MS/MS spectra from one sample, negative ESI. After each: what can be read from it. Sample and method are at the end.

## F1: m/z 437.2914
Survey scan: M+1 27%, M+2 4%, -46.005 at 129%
strong (>30%): 391.284 [C24H39O4- (loss of CH2O2)]
medium (5-30%): 392.288
weak (<5%): 293.001 290.986 272.995 252.989
Call: Composition C25H41O6-; not identified further. This ion alone may not settle the call. tR 563 s. CE 35.

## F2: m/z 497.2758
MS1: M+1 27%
strong (>30%): 497.274 [precursor] 113.024 [C5H5O3-] 85.029 [C4H5O2-] 75.008 [C2H3O3-]
medium (5-30%): 171.983 157.014 [C6H5O5-] 116.928 116.011 112.985 99.008 [C4H3O3-] 95.013 [C5H3O2-] 94.995 87.008 [C3H3O3-] 72.993 [C2HO3-] 71.050 [C4H7O-] 71.013 [C3H3O2-] 68.995 59.013 [C2H3O2-]
weak (<5%): 379.247 246.999 170.986 146.987 144.991 129.019 101.060 [C5H9O2-] 97.065 83.013 73.029
Call: C26H41O9-; most likely C26H42O9 as [M-H]-. No structure assigned. tR 510 s. CE 35.

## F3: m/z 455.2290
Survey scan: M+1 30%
strong (>30%): 455.227 [precursor] 113.024 [C5H5O3-] 112.985 87.008 [C3H3O3-] 85.029 [C4H5O2-] 75.008 [C2H3O3-] 71.013 [C3H3O2-] 68.995 59.013 [C2H3O2-]
medium (5-30%): 310.993 290.986 279.195 [C17H27O3- (loss of C6H8O6)] 227.012 213.829 175.024 [C6H7O6-] 157.014 [C6H5O5-] 152.995 144.991 136.894 116.928 99.008 [C4H3O3-] 96.960 95.013 [C5H3O2-] 94.995 89.024 [C3H5O3-] 73.029 [C3H5O2-] 72.993 [C2HO3-] 57.034 [C3H5O-]
Call: C23H35O9-; most likely C23H36O9 as [M-H]-. No structure assigned. tR 507 s. CE 35.

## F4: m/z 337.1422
strong (>30%): 96.969 [H2O4P-] 78.959 [O3P-]
medium (5-30%): 193.007 173.001
weak (<5%): 232.983 213.013 166.992 152.995 116.995 92.995
Call: C14H26O7P-; most likely C14H27O7P as [M-H]-. No structure assigned. tR 519 s. CE 35.

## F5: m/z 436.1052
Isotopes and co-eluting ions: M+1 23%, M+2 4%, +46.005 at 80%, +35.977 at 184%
strong (>30%): 223.051 [C8H9N5OS-•] 222.048 [C10H6F2N3O-] 214.052 [C10H5FN5-] 213.049 108.020 [C4H2N3O-]
medium (5-30%): 391.285 313.009 293.002 290.986 272.995 268.984 266.986 252.989 240.990 216.989 215.044 [C9H9F2N2S-] 203.045 [C8H9F2N2S-] 202.042 [C10H5FN3O-] 199.029 198.025 113.020 [C6H3F2-] 112.985 [C5H2FS-] 85.011 [C4H5S-] 68.995 65.014 [C3HN2-]
weak (<5%): 288.990 170.987 92.995
Call: [M-H]- of C22H17F2N5OS: Ravuconazole, CC(c1nc(-c2ccc(C#N)cc2)cs1)C(O)(Cn1cncn1)c1ccc(F)cc1F, or an isomer much like it. Likely class: Benzene and substituted derivatives. tR 561 s. CE 35.
Ranked candidates for C22H17F2N5OS [M-H]-: Isavuconazole, CC(c1nc(-c2ccc(C#N)cc2)cs1)C(O)(Cn1cncn1)c1cc(F)ccc1F, p=13%; Ravuconazole, CC(c1nc(-c2ccc(C#N)cc2)cs1)C(O)(Cn1cncn1)c1ccc(F)cc1F, p=13%; other, p=74%

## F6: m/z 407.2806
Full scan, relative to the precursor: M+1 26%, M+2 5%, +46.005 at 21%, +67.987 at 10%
strong (>30%): 407.279 [precursor]
medium (5-30%): 343.263 [C23H35O2- (loss of CH2O2 + H2O)] 289.216 [C19H29O2- (loss of C5H10O3)]
weak (<5%): 363.289 [C23H39O3- (loss of CO2)] 353.247 [C24H33O2- (loss of 3 H2O)] 345.278 [C23H37O2- (loss of CH2O3)] 341.248 [C23H33O2- (loss of CH6O3)] 327.269 325.253 282.980 252.989 251.201 [C16H27O2- (loss of C8H12O3)] 233.190 [C16H25O- (loss of C8H14O4)] 223.000 217.159 216.989 207.175 [C14H23O-] 205.159 [C14H21O-] 195.175 [C13H23O-] 193.159 [C13H21O-] 170.987 123.081 [C8H11O-] 112.985 95.050 [C6H7O-] 94.994 92.995 69.034 [C4H5O-] 68.995
Call: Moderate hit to cholic acid, CC(CCC(=O)O)C1CCC2C3C(O)CC4CC(O)CCC4(C)C3CC(O)C12C; C24H40O5 as [M-H]-. The formula is firmer than the structure. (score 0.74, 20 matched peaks). tR 525 s. CE 35.

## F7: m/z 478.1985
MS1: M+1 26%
strong (>30%): 285.123 [C16H17N2O3- (loss of C10H11NO3)] 253.134 [C16H17N2O-] 241.134 [C15H17N2O-] 180.066 [C9H10NO3-] 148.076 [C9H10NO-]
medium (5-30%): 478.197 [precursor] 239.118 [C15H15N2O-] 227.118 [C14H15N2O-] 213.102 [C13H13N2O-] 160.064 152.071 [C8H10NO2-] 136.076 [C8H10NO-] 134.060 [C8H8NO-] 122.060 [C7H8NO-] 121.053 120.081 [C8H10N-] 108.045 [C6H6NO-]
weak (<5%): 460.186 286.126 254.137 243.150 238.110 225.103 116.928 112.985 94.994 61.988 59.013 [C2H3O2-]
Call: C26H28N3O6-; most likely C26H29N3O6 as [M-H]-. No structure assigned. Likely class: Tetrapyrroles and derivatives. tR 531 s. CE 35.
Ranked candidates for C26H29N3O6 [M-H]-: C=CC1=C(C)C(=Cc2[nH]c(Cc3[nH]c(C=O)c(C)c3CCC(=O)O)c(CCC(=O)O)c2C)NC1=O, p=11%; C=CC1=C(C)C(=O)NC1=Cc1[nH]c(Cc2[nH]c(C=O)c(C)c2CCC(=O)O)c(CCC(=O)O)c1C, p=8%; other, p=81%

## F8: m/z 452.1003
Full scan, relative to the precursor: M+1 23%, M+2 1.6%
strong (>30%): 238.042 218.036 [C10H5FN3O2-] 213.048 163.019 [C9H4FO2-]
medium (5-30%): 198.025 191.025 [C9H4FN2O2-] 190.041 85.011 [C4H5S-] 84.020
weak (<5%): 219.040 214.051 175.030 174.046 164.023 148.020 135.024 112.985
Call: Composition C22H16F2N5O2S-; not identified further. tR 553 s. CE 35.

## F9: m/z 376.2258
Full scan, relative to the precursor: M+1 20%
strong (>30%): 78.959 [O3P-]
medium (5-30%): 376.225 [precursor]
weak (<5%): 96.969
Call: C18H35NO5P-; most likely C18H36NO5P as [M-H]-. No structure assigned. tR 545 s. CE 35.

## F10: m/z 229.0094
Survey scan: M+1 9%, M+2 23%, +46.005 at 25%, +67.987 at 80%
strong (>30%): 161.001 [C7HF4- (loss of CH2F2O)] 140.995 112.985 92.995 [C3F3- (loss of C5H3F3O)] 68.995 [CF3- (loss of C7H3F3O)]
medium (5-30%): 229.008 [precursor] 209.002 [C8H2F5O- (loss of HF)] 195.897 188.996 181.008 168.990 142.992 [C4F5- (loss of C4H3FO)] 123.005 116.995 [C5F3- (loss of C3H3F3O)] 116.928 108.990 [C3F3O- (loss of C5H3F3)] 102.998 94.993 90.999 87.008 73.008 59.013 57.034 44.998
weak (<5%): 143.824 138.999 99.045 48.963
Call: Composition C8H3F6O-; not identified further. tR 516 s. CE 35.

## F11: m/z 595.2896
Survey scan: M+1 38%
strong (>30%): 279.232 [C18H31O2-] 241.011 [C6H10O8P-] 152.995 [C3H6O5P-]
medium (5-30%): 595.287 [precursor] 315.048 [C9H16O10P-] 78.959 [O3P-]
weak (<5%): 415.225 207.102 112.985 96.969 [H2O4P-]
Call: Fragments are those of a lysophosphatidylinositol. Mass fits LPI 18:2, C27H49O12P, as [M-H]-. Double-bond position and branching are not determined. tR 517 s. CE 35.

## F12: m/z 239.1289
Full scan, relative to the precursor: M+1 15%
strong (>30%): 195.138 [C12H19O2- (loss of CO2)] 154.063 [C8H10O3-•] 139.039 [C7H7O3- (loss of C6H12O)] 96.960 92.995
medium (5-30%): 190.992 179.107 [C11H15O2- (loss of C2H4O2)] 178.992 170.987 167.144 [C11H19O- (loss of C2O3)] 154.992 140.995 138.068 [C8H10O2-•] 135.006 132.990 126.081 111.081 [C7H11O- (loss of C6H8O3)] 109.065 [C7H9O- (loss of C6H10O3)] 108.990 104.995 102.956 101.060 [C5H9O2- (loss of C8H10O2)] 95.050 [C6H7O- (loss of C7H12O3)] 57.034 [C3H5O- (loss of C10H14O3)] 45.993 44.998 [CHO2- (loss of C12H18O2)]
Call: Composition C13H19O4-; not identified further. tR 550 s. CE 35.

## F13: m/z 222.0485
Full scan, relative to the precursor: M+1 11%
strong (>30%): 113.020 [C6H3F2- (loss of C4H3N3O)] 108.020 [C4H2N3O- (loss of C6H4F2)] 93.014 65.998 [C3NO- (loss of C7H6F2N2)] 65.014 [C3HN2- (loss of C7H5F2NO)]
medium (5-30%): 222.047 [precursor] 202.041 [C10H5FN3O- (loss of HF)] 120.025 [C7H3FN- (loss of C3H3FN2O)] 119.030 [C8H4F- (loss of C2H2FN3O)] 80.025 [C3H2N3- (loss of C7H4F2O)] 68.025
weak (<5%): 150.035 95.030 79.017
Call: Composition C10H6F2N3O-; not identified further. tR 559 s. CE 35.

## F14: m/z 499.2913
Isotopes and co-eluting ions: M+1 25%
strong (>30%): 499.289 [precursor] 113.024 [C5H5O3-] 85.029 [C4H5O2-] 75.008 [C2H3O3-] 71.013 [C3H3O2-]
medium (5-30%): 193.035 116.928 116.011 112.985 99.008 [C4H3O3-] 95.013 [C5H3O2-] 94.994 89.024 [C3H5O3-] 87.008 [C3H3O3-] 72.993 [C2HO3-] 68.995 59.013 [C2H3O2-]
weak (<5%): 374.031 290.986 271.018 248.994 231.006 175.024 129.019 [C5H5O4-] 115.003 [C4H3O4-] 90.033
Call: C26H43O9-; most likely C26H44O9 as [M-H]-. No structure assigned. tR 510 s. CE 35.

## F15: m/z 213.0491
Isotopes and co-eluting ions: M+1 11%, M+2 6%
strong (>30%): 85.011 [C4H5S- (loss of C8H4N2)]
medium (5-30%): 213.048 [precursor] 198.025 [C11H6N2S-•] 158.006 102.034 [C7H4N- (loss of C5H5NS)] 58.996 [C2H3S- (loss of C10H6N2)] 57.975 [CNS- (loss of C11H9N)]
weak (<5%): 70.983
Call: Composition C12H9N2S-; not identified further. tR 561 s. CE 35.

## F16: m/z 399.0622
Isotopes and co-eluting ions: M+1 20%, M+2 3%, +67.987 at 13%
strong (>30%): 185.017 169.046 [C9H7F2O-]
medium (5-30%): 355.071 [C19H13F2N2OS- (loss of CO2)] 213.048 158.006 113.020 [C6H3F2-]
weak (<5%): 290.985 198.025 186.020 134.006 85.011 55.018 [C3H3O-]
Call: C20H13F2N2O3S-; most likely C20H14F2N2O3S as [M-H]-. No structure assigned. tR 563 s. CE 35.

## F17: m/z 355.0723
strong (>30%): 185.017 158.006
medium (5-30%): 231.004 213.048 [C12H9N2S- (loss of C7H4F2O)] 210.998 190.992 169.046 [C9H7F2O- (loss of C10H6N2S)] 113.020 [C6H3F2-] 85.011 [C4H5S-] 57.975 [CNS-] 55.018 [C3H3O-]
weak (<5%): 314.986 294.980 266.985 251.010 228.988 204.988 198.025 176.051 154.992 134.006 [C7H4NS-] 116.995 96.960 92.995
Call: Composition C19H13F2N2OS-; not identified further. tR 563 s. CE 35.

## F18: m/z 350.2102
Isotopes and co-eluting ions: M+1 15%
strong (>30%): 78.959 [O3P-]
medium (5-30%): 226.993 206.986 178.992
weak (<5%): 350.209 [precursor] 246.999 216.988 198.998 194.987 187.017 166.992 140.995 128.995 116.995 96.969 92.995
Call: C16H33NO5P-; most likely C16H34NO5P as [M-H]-. No structure assigned. tR 535 s. CE 35.

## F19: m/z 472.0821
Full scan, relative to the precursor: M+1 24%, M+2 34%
strong (>30%): 222.047 213.048
medium (5-30%): 202.041 108.020 [C4H2N3O-]
weak (<5%): 223.051 198.025 112.985 85.011
Call: Ion formula probably C22H17ClF2N5OS-. Likely class: Benzene and substituted derivatives. tR 560 s. CE 35.

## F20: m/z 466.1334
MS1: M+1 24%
strong (>30%): 222.048 [C10H6F2N3O-]
medium (5-30%): 202.042 197.072 108.020 [C4H2N3O-]
weak (<5%): 223.052 182.048 112.985
Call: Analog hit: Ravuconazole | CC(c1nc(-c2ccc(C#N)cc2)cs1)C(O)(Cn1cncn1)c1ccc(F)cc1F | [M+HCOO]- | delta -15.9772 | +O -S. Ion C23H18F2N5O4-, neutral C22H17F2N5O2. Treat the relationship as a lead only. tR 544 s. CE 35.

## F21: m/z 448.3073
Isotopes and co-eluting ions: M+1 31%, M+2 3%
strong (>30%): 74.024 [C2H4NO2-]
medium (5-30%): 448.306 [precursor]
weak (<5%): 386.305 116.928
Call: Composition C26H42NO5-; not identified further. tR 528 s. CE 35.

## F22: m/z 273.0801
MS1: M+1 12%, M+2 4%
strong (>30%): 273.079 [precursor] 193.122 [C12H17O2- (loss of SO3)] 80.965 [HO3S- (loss of C12H16O2)] 79.957
medium (5-30%): 192.115 [C12H16O2-•] 169.007 150.068 [C9H10O2-•] 149.001 128.995 116.995 92.995
weak (<5%): 232.983 212.997 189.014 177.091 166.992 164.996 142.992 135.045 68.995 59.013 57.034
Call: C12H17O5S-; most likely C12H18O5S as [M-H]-. No structure assigned. Likely class: Organic sulfuric acids and derivatives. tR 506 s. CE 35.
Ranked candidates for C12H18O5S [M-H]-: [4-hydroxy-3,5-di(propan-2-yl)phenyl] hydrogen sulfate, CC(C)c1cc(OS(=O)(=O)O)cc(C(C)C)c1O, p=9%; CC(C)c1cc(OS(=O)(=O)O)c(C(C)C)cc1O (in silico), p=5%; CC(C)c1cc(O)cc(C(C)C)c1OS(=O)(=O)O (in silico), p=3%; other, p=83%

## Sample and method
Source: Homo sapiens
MS platform: Thermo Orbitrap Fusion Lumos Tribrid
Material: bone marrow serum
Treatment: CD19 CAR T cell therapy
Clinical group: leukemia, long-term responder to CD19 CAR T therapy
Time: day 28 after CAR T infusion
Method: reversed-phase negative
This injection: sample source: Bone marrow serum
Title: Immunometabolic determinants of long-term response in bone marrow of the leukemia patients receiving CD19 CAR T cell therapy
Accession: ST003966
